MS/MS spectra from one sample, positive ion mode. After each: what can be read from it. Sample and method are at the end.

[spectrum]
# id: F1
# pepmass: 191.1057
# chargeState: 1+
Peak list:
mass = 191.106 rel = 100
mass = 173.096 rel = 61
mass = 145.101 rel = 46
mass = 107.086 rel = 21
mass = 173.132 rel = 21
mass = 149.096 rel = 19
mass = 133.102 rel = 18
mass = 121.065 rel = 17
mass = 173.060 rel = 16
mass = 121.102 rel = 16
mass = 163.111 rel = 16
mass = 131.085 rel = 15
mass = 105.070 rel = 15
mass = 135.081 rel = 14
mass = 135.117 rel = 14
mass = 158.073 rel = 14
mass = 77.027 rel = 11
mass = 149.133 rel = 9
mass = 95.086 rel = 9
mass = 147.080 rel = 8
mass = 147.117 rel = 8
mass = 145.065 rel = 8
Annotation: C12H15O2+; most likely C12H14O2 as [M+H]+. No structure assigned. (p = 0.72). Elutes at 176 s.
Peak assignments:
- m/z 95.086 C7H11+ (loss of C5H4O2)
- m/z 105.070 C8H9+ (loss of C4H6O2)
- m/z 107.086 C8H11+ (loss of C4H4O2)
- m/z 121.065 C8H9O+ (loss of C4H6O)
- m/z 121.102 C9H13+ (loss of C3H2O2)
- m/z 131.085 C10H11+ (loss of C2H4O2)
- m/z 133.102 C10H13+ (loss of C2H2O2)
- m/z 135.081 C9H11O+ (loss of C3H4O)
- m/z 135.117 C10H15+ (loss of C2O2)
- m/z 145.065 C10H9O+ (loss of C2H6O)
- m/z 145.101 C11H13+ (loss of CH2O2)
- m/z 147.080 C10H11O+ (loss of C2H4O)
- m/z 147.117 C11H15+ (loss of CO2)
- m/z 149.096 C10H13O+ (loss of C2H2O)
- m/z 158.073 C11H10O+•
- m/z 163.111 C11H15O+ (loss of CO)
- m/z 173.096 C12H13O+ (loss of H2O)
- m/z 191.106 C12H15O2+ precursor
Structure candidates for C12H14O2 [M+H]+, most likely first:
- Ligustilide, CCCC=C1OC(=O)C2=C1CCC=C2: 0.36
- none of these: 0.64

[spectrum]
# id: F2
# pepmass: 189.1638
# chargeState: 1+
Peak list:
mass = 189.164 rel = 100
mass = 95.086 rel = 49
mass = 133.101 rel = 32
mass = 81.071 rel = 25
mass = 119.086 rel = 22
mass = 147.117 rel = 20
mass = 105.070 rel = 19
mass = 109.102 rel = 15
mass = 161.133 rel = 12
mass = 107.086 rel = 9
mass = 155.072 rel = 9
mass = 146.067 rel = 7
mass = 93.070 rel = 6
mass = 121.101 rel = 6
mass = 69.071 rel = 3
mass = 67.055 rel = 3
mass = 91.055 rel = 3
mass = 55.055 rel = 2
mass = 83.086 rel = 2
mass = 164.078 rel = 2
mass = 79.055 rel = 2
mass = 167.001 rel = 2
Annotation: The ion is C14H21+. (p = 1.00). Elutes at 311 s.
Peak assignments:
- m/z 55.055 C4H7+
- m/z 67.055 C5H7+
- m/z 69.071 C5H9+
- m/z 81.071 C6H9+
- m/z 83.086 C6H11+
- m/z 91.055 C7H7+ (loss of C7H14)
- m/z 93.070 C7H9+ (loss of C7H12)
- m/z 95.086 C7H11+ (loss of C7H10)
- m/z 105.070 C8H9+ (loss of C6H12)
- m/z 107.086 C8H11+ (loss of C6H10)
- m/z 109.102 C8H13+ (loss of C6H8)
- m/z 119.086 C9H11+ (loss of C5H10)
- m/z 121.101 C9H13+ (loss of C5H8)
- m/z 133.101 C10H13+ (loss of C4H8)
- m/z 147.117 C11H15+ (loss of C3H6)
- m/z 161.133 C12H17+ (loss of C2H4)
- m/z 189.164 C14H21+ precursor

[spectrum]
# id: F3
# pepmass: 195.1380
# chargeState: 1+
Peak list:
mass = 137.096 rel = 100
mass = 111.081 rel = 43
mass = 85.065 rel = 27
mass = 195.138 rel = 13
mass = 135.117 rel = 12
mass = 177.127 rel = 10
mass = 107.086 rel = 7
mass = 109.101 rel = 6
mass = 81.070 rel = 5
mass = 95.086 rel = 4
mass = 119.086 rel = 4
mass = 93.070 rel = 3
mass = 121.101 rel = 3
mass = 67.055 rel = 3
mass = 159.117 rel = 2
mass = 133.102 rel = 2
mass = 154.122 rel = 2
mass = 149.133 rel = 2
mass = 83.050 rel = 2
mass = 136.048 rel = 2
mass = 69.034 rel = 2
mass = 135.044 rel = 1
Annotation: The ion is C12H19O2+. (p = 1.00). Elutes at 207 s.
Peak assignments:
- m/z 81.070 C6H9+
- m/z 85.065 C5H9O+
- m/z 95.086 C7H11+
- m/z 107.086 C8H11+ (loss of C4H8O2)
- m/z 109.101 C8H13+ (loss of C4H6O2)
- m/z 111.081 C7H11O+ (loss of C5H8O)
- m/z 135.117 C10H15+ (loss of C2H4O2)
- m/z 137.096 C9H13O+ (loss of C3H6O)
- m/z 177.127 C12H17O+ (loss of H2O)
- m/z 195.138 C12H19O2+ precursor
Structure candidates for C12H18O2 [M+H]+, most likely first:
- 3,4,4-trimethyl-5-(2-oxopropyl)cyclohex-2-en-1-one, CC(=O)CC1CC(=O)C=C(C)C1(C)C: 0.11
- 7,7-dimethyl-1-(2-oxopropyl)bicyclo[2.2.1]heptan-2-one, CC(=O)CC12CCC(CC1=O)C2(C)C: 0.07
- none of these: 0.82

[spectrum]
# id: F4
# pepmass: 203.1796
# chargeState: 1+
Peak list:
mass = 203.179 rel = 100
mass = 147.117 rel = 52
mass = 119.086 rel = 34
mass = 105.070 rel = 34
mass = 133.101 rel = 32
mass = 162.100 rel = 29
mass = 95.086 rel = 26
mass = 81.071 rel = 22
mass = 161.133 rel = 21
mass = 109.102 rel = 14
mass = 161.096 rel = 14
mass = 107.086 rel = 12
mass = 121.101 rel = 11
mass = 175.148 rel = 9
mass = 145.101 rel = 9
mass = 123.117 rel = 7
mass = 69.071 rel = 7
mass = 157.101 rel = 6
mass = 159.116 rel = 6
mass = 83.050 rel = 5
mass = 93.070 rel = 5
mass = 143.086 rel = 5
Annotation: The ion is C15H23+. (p = 1.00). Elutes at 211 s.
Peak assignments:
- m/z 69.071 C5H9+
- m/z 81.071 C6H9+
- m/z 93.070 C7H9+
- m/z 95.086 C7H11+
- m/z 105.070 C8H9+ (loss of C7H14)
- m/z 107.086 C8H11+ (loss of C7H12)
- m/z 109.102 C8H13+ (loss of C7H10)
- m/z 119.086 C9H11+ (loss of C6H12)
- m/z 121.101 C9H13+ (loss of C6H10)
- m/z 123.117 C9H15+ (loss of C6H8)
- m/z 133.101 C10H13+ (loss of C5H10)
- m/z 145.101 C11H13+ (loss of C4H10)
- m/z 147.117 C11H15+ (loss of C4H8)
- m/z 159.116 C12H15+ (loss of C3H8)
- m/z 161.133 C12H17+ (loss of C3H6)
- m/z 175.148 C13H19+ (loss of C2H4)
- m/z 203.179 C15H23+ precursor

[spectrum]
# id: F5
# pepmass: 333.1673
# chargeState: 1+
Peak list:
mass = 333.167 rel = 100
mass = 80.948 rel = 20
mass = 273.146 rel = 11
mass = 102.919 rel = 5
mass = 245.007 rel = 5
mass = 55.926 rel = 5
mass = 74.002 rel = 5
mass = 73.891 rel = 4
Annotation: Not annotated. Elutes at 197 s.

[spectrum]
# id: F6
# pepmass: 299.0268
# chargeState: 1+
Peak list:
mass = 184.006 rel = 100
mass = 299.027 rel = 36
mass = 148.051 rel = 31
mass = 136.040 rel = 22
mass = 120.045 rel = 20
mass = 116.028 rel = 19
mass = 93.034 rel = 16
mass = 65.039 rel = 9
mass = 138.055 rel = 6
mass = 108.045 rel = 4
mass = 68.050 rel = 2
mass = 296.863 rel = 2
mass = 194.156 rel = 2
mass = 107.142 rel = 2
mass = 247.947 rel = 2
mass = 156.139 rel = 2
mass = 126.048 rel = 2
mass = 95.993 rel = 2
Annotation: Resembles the [M+H]+ spectrum of sulfamethizole (Cc1nnc(NS(=O)(=O)c2ccc(N)cc2)s1, m/z 271.0318); the precursor differs by +CO. So [M+H]+ of C10H10N4O3S2. The formula is firmer than the structure. Elutes at 153 s.
Peak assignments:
- m/z 65.039 C5H5+
- m/z 68.050 C4H6N+
- m/z 93.034 C6H5O+
- m/z 108.045 C6H6NO+
- m/z 116.028 C3H6N3S+
- m/z 120.045 C7H6NO+
- m/z 136.040 C7H6NO2+
- m/z 138.055 C7H8NO2+
- m/z 148.051 C7H6N3O+
- m/z 184.006 C7H6NO3S+
- m/z 299.027 C10H11N4O3S2+ precursor

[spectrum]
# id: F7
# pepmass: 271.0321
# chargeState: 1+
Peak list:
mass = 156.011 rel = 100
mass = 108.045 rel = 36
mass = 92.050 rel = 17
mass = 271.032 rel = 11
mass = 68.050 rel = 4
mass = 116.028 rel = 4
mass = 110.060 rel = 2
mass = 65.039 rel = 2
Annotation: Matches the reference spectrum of sulfamethizole. Formula C9H10N4O2S2, ion [M+H]+, structure Cc1nnc(NS(=O)(=O)c2ccc(N)cc2)s1. A positional isomer or stereoisomer could give the same spectrum. Elutes at 138 s.
Peak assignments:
- m/z 92.050 C6H6N+ from *c1ccc(N)cc1
- m/z 108.045 C6H6NO+
- m/z 110.060 C6H8NO+
- m/z 116.028 C3H6N3S+
- m/z 156.011 C6H6NO2S+ from *S(=O)(=O)c1ccc(N)cc1
- m/z 271.032 C9H11N4O2S2+ precursor

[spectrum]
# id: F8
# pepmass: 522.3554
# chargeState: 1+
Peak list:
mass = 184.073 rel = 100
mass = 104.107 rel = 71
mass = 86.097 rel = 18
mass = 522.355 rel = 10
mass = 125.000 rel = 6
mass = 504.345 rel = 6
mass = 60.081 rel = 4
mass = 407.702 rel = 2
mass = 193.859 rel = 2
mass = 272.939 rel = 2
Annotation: Lipid: LPC 18:1 (C26H52NO7P, [M+H]+). Elutes at 320 s.
Peak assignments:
- m/z 86.097 C5H12N+
- m/z 104.107 C5H14NO+
- m/z 125.000 C2H6O4P+
- m/z 184.073 C5H15NO4P+
- m/z 504.345 C26H51NO6P+ (loss of H2O)
- m/z 522.355 C26H53NO7P+ precursor

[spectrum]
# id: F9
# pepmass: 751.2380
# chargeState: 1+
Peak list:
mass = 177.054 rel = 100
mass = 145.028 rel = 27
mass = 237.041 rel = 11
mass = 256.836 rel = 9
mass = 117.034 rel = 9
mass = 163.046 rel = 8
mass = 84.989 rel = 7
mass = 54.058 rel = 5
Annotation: No annotation. Elutes at 286 s.

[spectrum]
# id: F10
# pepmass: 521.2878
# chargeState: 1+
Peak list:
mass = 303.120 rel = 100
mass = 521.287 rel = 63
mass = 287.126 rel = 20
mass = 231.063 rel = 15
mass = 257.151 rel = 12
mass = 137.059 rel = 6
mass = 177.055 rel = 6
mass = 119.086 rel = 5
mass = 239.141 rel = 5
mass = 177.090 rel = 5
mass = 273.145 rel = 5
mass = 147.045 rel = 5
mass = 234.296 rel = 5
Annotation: Unknown. Elutes at 295 s.

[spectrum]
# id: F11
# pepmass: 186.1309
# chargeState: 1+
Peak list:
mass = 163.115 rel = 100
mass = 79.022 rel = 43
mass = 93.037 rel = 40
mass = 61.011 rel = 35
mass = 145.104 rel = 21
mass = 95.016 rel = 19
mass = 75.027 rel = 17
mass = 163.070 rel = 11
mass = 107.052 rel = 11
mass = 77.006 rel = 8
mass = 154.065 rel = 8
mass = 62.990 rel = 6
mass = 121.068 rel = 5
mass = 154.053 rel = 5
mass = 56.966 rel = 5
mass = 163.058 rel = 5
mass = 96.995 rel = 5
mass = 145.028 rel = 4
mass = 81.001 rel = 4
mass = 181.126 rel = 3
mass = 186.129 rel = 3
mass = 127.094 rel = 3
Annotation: No confident match or formula. Elutes at 217 s.

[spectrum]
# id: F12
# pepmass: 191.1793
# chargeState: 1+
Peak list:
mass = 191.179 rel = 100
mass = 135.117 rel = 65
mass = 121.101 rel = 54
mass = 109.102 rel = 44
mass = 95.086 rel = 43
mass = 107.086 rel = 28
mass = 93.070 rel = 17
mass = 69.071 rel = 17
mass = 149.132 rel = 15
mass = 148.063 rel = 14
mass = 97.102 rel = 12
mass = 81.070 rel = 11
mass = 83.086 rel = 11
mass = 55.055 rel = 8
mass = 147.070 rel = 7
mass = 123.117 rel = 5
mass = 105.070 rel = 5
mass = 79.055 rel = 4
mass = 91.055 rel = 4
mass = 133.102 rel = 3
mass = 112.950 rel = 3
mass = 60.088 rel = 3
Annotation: The ion is C14H23+. (p = 1.00). Elutes at 332 s.
Peak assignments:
- m/z 55.055 C4H7+
- m/z 69.071 C5H9+
- m/z 79.055 C6H7+
- m/z 81.070 C6H9+
- m/z 83.086 C6H11+
- m/z 91.055 C7H7+
- m/z 93.070 C7H9+ (loss of C7H14)
- m/z 95.086 C7H11+ (loss of C7H12)
- m/z 97.102 C7H13+ (loss of C7H10)
- m/z 105.070 C8H9+ (loss of C6H14)
- m/z 107.086 C8H11+ (loss of C6H12)
- m/z 109.102 C8H13+ (loss of C6H10)
- m/z 121.101 C9H13+ (loss of C5H10)
- m/z 123.117 C9H15+ (loss of C5H8)
- m/z 133.102 C10H13+ (loss of C4H10)
- m/z 135.117 C10H15+ (loss of C4H8)
- m/z 149.132 C11H17+ (loss of C3H6)
- m/z 191.179 C14H23+ precursor

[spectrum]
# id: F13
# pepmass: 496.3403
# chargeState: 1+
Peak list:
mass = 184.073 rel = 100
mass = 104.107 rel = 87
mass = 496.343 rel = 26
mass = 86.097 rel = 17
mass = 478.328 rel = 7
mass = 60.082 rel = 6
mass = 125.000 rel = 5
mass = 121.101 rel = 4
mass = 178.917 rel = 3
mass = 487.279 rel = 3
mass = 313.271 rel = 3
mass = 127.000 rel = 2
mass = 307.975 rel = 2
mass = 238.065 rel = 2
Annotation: Level 3: LPC 16:0 | C24H50NO7P | [M+H]+. Elutes at 315 s.
Peak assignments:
- m/z 60.082 C3H10N+
- m/z 86.097 C5H12N+
- m/z 104.107 C5H14NO+
- m/z 121.101 C9H13+
- m/z 125.000 C2H6O4P+
- m/z 184.073 C5H15NO4P+
- m/z 478.328 C24H49NO6P+ (loss of H2O)
- m/z 496.343 C24H51NO7P+ precursor

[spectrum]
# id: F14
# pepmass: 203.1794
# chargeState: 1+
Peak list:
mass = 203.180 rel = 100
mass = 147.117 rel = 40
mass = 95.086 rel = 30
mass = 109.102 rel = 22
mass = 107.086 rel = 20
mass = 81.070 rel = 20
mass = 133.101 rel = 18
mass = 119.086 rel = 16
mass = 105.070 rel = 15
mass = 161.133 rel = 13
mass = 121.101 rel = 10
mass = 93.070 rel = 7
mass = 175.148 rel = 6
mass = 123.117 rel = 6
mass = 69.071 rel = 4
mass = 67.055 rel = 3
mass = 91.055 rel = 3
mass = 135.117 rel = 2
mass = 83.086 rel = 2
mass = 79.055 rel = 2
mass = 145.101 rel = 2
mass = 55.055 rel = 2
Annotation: The ion is C15H23+. (p = 1.00). Elutes at 292 s.
Peak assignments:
- m/z 67.055 C5H7+
- m/z 69.071 C5H9+
- m/z 79.055 C6H7+
- m/z 81.070 C6H9+
- m/z 83.086 C6H11+
- m/z 91.055 C7H7+
- m/z 93.070 C7H9+
- m/z 95.086 C7H11+
- m/z 105.070 C8H9+ (loss of C7H14)
- m/z 107.086 C8H11+ (loss of C7H12)
- m/z 109.102 C8H13+ (loss of C7H10)
- m/z 119.086 C9H11+ (loss of C6H12)
- m/z 121.101 C9H13+ (loss of C6H10)
- m/z 123.117 C9H15+ (loss of C6H8)
- m/z 133.101 C10H13+ (loss of C5H10)
- m/z 135.117 C10H15+ (loss of C5H8)
- m/z 147.117 C11H15+ (loss of C4H8)
- m/z 161.133 C12H17+ (loss of C3H6)
- m/z 175.148 C13H19+ (loss of C2H4)
- m/z 203.180 C15H23+ precursor

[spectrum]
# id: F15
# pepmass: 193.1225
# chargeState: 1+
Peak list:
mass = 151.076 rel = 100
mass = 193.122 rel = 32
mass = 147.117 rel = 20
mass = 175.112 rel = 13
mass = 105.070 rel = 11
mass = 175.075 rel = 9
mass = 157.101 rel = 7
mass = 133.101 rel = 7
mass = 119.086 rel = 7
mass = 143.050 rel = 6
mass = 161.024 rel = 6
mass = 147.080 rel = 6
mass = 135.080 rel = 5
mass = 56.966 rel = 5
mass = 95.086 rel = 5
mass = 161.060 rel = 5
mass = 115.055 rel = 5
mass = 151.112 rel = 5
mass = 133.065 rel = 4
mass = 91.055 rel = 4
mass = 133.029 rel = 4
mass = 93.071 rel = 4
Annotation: The ion is C12H17O2+. (p = 0.99). Elutes at 199 s.
Peak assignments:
- m/z 91.055 C7H7+
- m/z 95.086 C7H11+ (loss of C5H6O2)
- m/z 105.070 C8H9+ (loss of C4H8O2)
- m/z 115.055 C9H7+ (loss of C3H10O2)
- m/z 119.086 C9H11+ (loss of C3H6O2)
- m/z 133.065 C9H9O+ (loss of C3H8O)
- m/z 133.101 C10H13+ (loss of C2H4O2)
- m/z 135.080 C9H11O+ (loss of C3H6O)
- m/z 147.080 C10H11O+ (loss of C2H6O)
- m/z 147.117 C11H15+ (loss of CH2O2)
- m/z 151.076 C9H11O2+ (loss of C3H6)
- m/z 151.112 C10H15O+ (loss of C2H2O)
- m/z 157.101 C12H13+ (loss of 2 H2O)
- m/z 175.112 C12H15O+ (loss of H2O)
- m/z 193.122 C12H17O2+ precursor

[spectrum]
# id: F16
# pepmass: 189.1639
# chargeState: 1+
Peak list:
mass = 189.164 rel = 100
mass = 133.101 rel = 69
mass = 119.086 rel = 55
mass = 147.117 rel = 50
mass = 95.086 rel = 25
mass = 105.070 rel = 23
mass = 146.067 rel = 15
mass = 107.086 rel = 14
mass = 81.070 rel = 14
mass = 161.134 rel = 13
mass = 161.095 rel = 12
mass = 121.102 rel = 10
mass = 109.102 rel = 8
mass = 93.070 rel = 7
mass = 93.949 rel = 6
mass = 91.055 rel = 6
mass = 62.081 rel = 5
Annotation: The ion is C14H21+. (p = 1.00). Elutes at 147 s.
Peak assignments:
- m/z 81.070 C6H9+
- m/z 91.055 C7H7+ (loss of C7H14)
- m/z 93.070 C7H9+ (loss of C7H12)
- m/z 95.086 C7H11+ (loss of C7H10)
- m/z 105.070 C8H9+ (loss of C6H12)
- m/z 107.086 C8H11+ (loss of C6H10)
- m/z 109.102 C8H13+ (loss of C6H8)
- m/z 119.086 C9H11+ (loss of C5H10)
- m/z 121.102 C9H13+ (loss of C5H8)
- m/z 133.101 C10H13+ (loss of C4H8)
- m/z 147.117 C11H15+ (loss of C3H6)
- m/z 161.134 C12H17+ (loss of C2H4)
- m/z 189.164 C14H21+ precursor

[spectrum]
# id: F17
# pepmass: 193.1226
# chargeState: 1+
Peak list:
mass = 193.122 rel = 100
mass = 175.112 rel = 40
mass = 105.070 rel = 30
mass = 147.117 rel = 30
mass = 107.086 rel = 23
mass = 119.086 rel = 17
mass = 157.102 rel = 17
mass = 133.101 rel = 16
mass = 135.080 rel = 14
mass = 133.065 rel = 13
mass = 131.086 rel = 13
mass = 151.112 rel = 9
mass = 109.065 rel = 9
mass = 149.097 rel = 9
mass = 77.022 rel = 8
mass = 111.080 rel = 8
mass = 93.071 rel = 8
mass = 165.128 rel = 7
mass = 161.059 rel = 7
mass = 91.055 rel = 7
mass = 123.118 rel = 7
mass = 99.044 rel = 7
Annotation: The ion is C12H17O2+. (p = 1.00). Elutes at 166 s.
Peak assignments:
- m/z 91.055 C7H7+
- m/z 93.071 C7H9+
- m/z 99.044 C5H7O2+ (loss of C7H10)
- m/z 105.070 C8H9+ (loss of C4H8O2)
- m/z 107.086 C8H11+ (loss of C4H6O2)
- m/z 109.065 C7H9O+ (loss of C5H8O)
- m/z 111.080 C7H11O+ (loss of C5H6O)
- m/z 119.086 C9H11+ (loss of C3H6O2)
- m/z 123.118 C9H15+ (loss of C3H2O2)
- m/z 131.086 C10H11+ (loss of C2H6O2)
- m/z 133.065 C9H9O+ (loss of C3H8O)
- m/z 133.101 C10H13+ (loss of C2H4O2)
- m/z 135.080 C9H11O+ (loss of C3H6O)
- m/z 147.117 C11H15+ (loss of CH2O2)
- m/z 149.097 C10H13O+ (loss of C2H4O)
- m/z 151.112 C10H15O+ (loss of C2H2O)
- m/z 157.102 C12H13+ (loss of 2 H2O)
- m/z 165.128 C11H17O+ (loss of CO)
- m/z 175.112 C12H15O+ (loss of H2O)
- m/z 193.122 C12H17O2+ precursor

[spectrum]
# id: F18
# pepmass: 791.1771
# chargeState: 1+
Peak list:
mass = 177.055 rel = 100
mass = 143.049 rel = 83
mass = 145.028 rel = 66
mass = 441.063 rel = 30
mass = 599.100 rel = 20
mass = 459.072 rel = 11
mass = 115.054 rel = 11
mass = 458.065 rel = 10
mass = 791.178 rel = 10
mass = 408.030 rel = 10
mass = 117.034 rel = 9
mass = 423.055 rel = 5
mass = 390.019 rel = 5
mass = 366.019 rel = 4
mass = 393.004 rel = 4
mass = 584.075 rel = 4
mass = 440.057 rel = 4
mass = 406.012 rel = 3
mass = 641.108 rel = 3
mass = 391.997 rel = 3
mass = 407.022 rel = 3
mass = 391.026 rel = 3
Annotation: No confident match or formula. Elutes at 279 s.

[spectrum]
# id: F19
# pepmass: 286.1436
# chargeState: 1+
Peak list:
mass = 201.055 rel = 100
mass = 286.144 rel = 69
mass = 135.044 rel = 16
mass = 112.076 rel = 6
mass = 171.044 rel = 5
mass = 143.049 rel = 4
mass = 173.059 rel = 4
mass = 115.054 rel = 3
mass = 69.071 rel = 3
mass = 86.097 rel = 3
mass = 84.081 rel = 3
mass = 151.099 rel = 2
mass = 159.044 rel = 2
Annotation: Neutral formula C17H19NO3 ([M+H]+); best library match Piperine, SMILES O=C(C=CC=Cc1ccc2c(c1)OCO2)N1CCCCC1. Stereochemistry is not determined. (Alkaloids and derivatives). Elutes at 273 s.
Peak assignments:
- m/z 84.081 C5H10N+ tetrahydropyridinium (piperidine type)
- m/z 86.097 C5H12N+ from *N1CCCCC1
- m/z 112.076 C6H10NO+ from *C(=O)N1CCCCC1
- m/z 115.054 C9H7+
- m/z 135.044 C8H7O2+
- m/z 143.049 C10H7O+
- m/z 159.044 C10H7O2+
- m/z 171.044 C11H7O2+
- m/z 173.059 C11H9O2+ from *C=CC=Cc1ccc2c(c1)OCO2
- m/z 201.055 C12H9O3+ from *C(=O)C=CC=Cc1ccc2c(c1)OCO2
- m/z 286.144 C17H20NO3+ precursor

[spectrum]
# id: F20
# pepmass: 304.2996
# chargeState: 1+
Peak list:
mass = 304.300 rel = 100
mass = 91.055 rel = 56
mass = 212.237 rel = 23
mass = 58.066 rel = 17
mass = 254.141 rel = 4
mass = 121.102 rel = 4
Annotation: Benzododecinium, CCCCCCCCCCCC[N+](C)(C)Cc1ccccc1 or a close isomer (C21H38N, [M]+). Class: Benzene and substituted derivatives. (p = 0.97). Elutes at 316 s.
Peak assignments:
- m/z 58.066 C3H8N+
- m/z 91.055 C7H7+
- m/z 121.102 C9H13+
- m/z 212.237 C14H30N+ (loss of C7H8)
- m/z 304.300 C21H38N+ precursor
Structure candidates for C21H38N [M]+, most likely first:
- Benzododecinium, CCCCCCCCCCCC[N+](C)(C)Cc1ccccc1: 0.97
- none of these: 0.03

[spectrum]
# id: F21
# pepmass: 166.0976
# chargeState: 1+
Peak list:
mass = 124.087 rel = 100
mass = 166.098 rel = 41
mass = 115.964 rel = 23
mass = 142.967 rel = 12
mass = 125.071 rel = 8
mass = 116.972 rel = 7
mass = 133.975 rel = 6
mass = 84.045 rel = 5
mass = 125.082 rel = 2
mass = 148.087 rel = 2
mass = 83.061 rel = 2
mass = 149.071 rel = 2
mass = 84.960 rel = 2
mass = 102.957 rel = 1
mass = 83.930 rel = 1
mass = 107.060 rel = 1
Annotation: C8H12N3O+; most likely C8H11N3O as [M+H]+. No structure assigned. Class: Organonitrogen compounds. (p = 0.94). Elutes at 307 s.
Peak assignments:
- m/z 84.045 C4H6NO+ (loss of C4H6N2)
- m/z 124.087 C6H10N3+ (loss of C2H2O)
- m/z 125.071 C6H9N2O+ (loss of C2H3N)
- m/z 166.098 C8H12N3O+ precursor
Structure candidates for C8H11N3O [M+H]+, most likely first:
- N-(4,6-dimethylpyrimidin-2-yl)acetamide, CC(=O)Nc1nc(C)cc(C)n1: 0.05
- N-(2,5-dimethylpyrimidin-4-yl)acetamide, CC(=O)Nc1nc(C)ncc1C (in silico): 0.05
- none of these: 0.90

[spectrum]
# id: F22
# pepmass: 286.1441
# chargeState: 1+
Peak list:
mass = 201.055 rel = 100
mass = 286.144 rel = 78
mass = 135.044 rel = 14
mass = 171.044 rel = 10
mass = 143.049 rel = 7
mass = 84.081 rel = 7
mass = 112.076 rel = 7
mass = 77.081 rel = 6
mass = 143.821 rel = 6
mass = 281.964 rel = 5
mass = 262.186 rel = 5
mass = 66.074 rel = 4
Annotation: Putatively Piperine (C17H19NO3, [M+H]+): O=C(C=CC=Cc1ccc2c(c1)OCO2)N1CCCCC1. Elutes at 48 s.
Peak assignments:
- m/z 84.081 C5H10N+ tetrahydropyridinium (piperidine type)
- m/z 112.076 C6H10NO+ from *C(=O)N1CCCCC1
- m/z 135.044 C8H7O2+
- m/z 143.049 C10H7O+
- m/z 171.044 C11H7O2+
- m/z 201.055 C12H9O3+ from *C(=O)C=CC=Cc1ccc2c(c1)OCO2
- m/z 286.144 C17H20NO3+ precursor

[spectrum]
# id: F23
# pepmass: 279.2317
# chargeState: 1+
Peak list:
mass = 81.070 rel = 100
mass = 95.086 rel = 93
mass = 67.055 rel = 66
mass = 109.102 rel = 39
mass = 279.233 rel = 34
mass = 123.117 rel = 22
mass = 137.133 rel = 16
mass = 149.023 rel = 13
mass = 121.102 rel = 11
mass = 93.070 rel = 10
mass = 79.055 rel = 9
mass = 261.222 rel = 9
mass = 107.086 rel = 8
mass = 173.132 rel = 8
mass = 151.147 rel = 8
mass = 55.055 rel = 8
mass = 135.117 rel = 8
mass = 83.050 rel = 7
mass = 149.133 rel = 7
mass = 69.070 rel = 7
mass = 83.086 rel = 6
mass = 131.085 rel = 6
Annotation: The ion is C18H31O2+. Class: Fatty Acyls. (p = 1.00). Elutes at 318 s.
Peak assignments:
- m/z 55.055 C4H7+
- m/z 67.055 C5H7+
- m/z 69.070 C5H9+
- m/z 79.055 C6H7+
- m/z 81.070 C6H9+
- m/z 83.050 C5H7O+
- m/z 83.086 C6H11+
- m/z 93.070 C7H9+
- m/z 95.086 C7H11+
- m/z 107.086 C8H11+
- m/z 109.102 C8H13+
- m/z 121.102 C9H13+
- m/z 123.117 C9H15+
- m/z 131.085 C10H11+
- m/z 135.117 C10H15+
- m/z 137.133 C10H17+
- m/z 149.133 C11H17+
- m/z 261.222 C18H29O+ (loss of H2O)
- m/z 279.233 C18H31O2+ precursor

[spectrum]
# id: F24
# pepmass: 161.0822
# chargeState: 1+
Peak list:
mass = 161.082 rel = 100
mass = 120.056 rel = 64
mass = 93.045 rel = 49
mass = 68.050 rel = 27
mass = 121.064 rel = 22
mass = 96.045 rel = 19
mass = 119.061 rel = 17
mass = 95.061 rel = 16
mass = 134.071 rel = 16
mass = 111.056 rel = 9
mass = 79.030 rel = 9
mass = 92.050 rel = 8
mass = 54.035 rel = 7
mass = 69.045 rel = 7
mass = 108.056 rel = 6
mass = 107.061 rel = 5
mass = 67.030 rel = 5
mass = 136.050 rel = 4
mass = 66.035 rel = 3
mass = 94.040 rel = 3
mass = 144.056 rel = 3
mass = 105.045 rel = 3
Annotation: The ion is C8H9N4+. (p = 1.00). Elutes at 2 s.
Peak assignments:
- m/z 54.035 C3H4N+
- m/z 66.035 C4H4N+ (loss of C4H5N3)
- m/z 67.030 C3H3N2+ (loss of C5H6N2)
- m/z 68.050 C4H6N+ (loss of C4H3N3)
- m/z 69.045 C3H5N2+ (loss of C5H4N2)
- m/z 79.030 C4H3N2+ (loss of C4H6N2)
- m/z 92.050 C6H6N+ (loss of C2H3N3)
- m/z 93.045 C5H5N2+ (loss of C3H4N2)
- m/z 94.040 C4H4N3+ (loss of C4H5N)
- m/z 95.061 C5H7N2+ (loss of C3H2N2)
- m/z 105.045 C6H5N2+ (loss of C2H4N2)
- m/z 107.061 C6H7N2+ (loss of C2H2N2)
- m/z 108.056 C5H6N3+ (loss of C3H3N)
- m/z 119.061 C7H7N2+ (loss of CH2N2)
- m/z 120.056 C6H6N3+ (loss of C2H3N)
- m/z 121.064 C6H7N3+•
- m/z 134.071 C7H8N3+ (loss of HCN)
- m/z 144.056 C8H6N3+ (loss of NH3)
- m/z 161.082 C8H9N4+ precursor

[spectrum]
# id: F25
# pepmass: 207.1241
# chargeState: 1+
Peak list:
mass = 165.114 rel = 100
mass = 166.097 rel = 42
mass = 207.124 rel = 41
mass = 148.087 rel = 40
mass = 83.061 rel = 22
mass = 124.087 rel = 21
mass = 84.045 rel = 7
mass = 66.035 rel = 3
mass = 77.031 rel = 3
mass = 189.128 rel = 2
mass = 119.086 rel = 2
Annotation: The ion is C10H15N4O+. (p = 0.95). Elutes at 184 s.
Peak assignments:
- m/z 83.061 C4H7N2+
- m/z 84.045 C4H6NO+
- m/z 124.087 C6H10N3+ (loss of C4H5NO)
- m/z 148.087 C8H10N3+ (loss of C2H5NO)
- m/z 165.114 C8H13N4+ (loss of C2H2O)
- m/z 166.097 C8H12N3O+ (loss of C2H3N)
- m/z 207.124 C10H15N4O+ precursor

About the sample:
Organism listed for the study: Homo sapiens
Mass spectrometer: Q Exactive
Method: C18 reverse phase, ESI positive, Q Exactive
Extract: methanol-water (1:1)
Project: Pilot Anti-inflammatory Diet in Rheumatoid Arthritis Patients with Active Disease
